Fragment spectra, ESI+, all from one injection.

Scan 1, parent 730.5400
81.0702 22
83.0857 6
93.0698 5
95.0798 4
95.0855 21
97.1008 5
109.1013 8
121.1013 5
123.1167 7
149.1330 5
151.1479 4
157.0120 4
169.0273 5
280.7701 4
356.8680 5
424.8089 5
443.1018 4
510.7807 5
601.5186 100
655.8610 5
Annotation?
The ion is C40H77NO8P+. Retention time: 411 s.
Fragment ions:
- 81.0702 C6H9+
- 83.0857 C6H11+
- 93.0698 C7H9+
- 95.0855 C7H11+
- 97.1008 C7H13+
- 109.1013 C8H13+
- 121.1013 C9H13+
- 123.1167 C9H15+
- 149.1330 C11H17+
- 151.1479 C11H19+
- 601.5186 C39H69O4+

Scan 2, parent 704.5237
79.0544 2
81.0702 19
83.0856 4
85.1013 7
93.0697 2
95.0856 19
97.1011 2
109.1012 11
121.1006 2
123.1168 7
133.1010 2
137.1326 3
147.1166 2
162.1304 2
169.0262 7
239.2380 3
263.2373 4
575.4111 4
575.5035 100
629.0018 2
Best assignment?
The ion is C38H75NO8P+. Retention time: 421 s.
Fragment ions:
- 81.0702 C6H9+
- 85.1013 C6H13+
- 95.0856 C7H11+
- 109.1012 C8H13+
- 123.1168 C9H15+
- 169.0262 C4H10O5P+
- 575.5035 C37H67O4+

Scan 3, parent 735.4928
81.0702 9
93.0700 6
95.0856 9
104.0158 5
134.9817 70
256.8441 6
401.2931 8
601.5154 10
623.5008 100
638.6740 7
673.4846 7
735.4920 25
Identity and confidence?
The ion is C40H73NaO8P+. Another ion of the same compound would help confirm this. Retention time: 426 s.
Fragment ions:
- 81.0702 C6H9+
- 93.0700 C7H9+
- 95.0856 C7H11+
- 134.9817 CH5NaO4P+
- 601.5154 C37H70NaO4+
- 735.4920 C40H73NaO8P+ precursor

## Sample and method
MS platform: Q-Exactive
Run type: blank
Title: Corn Time Laps II
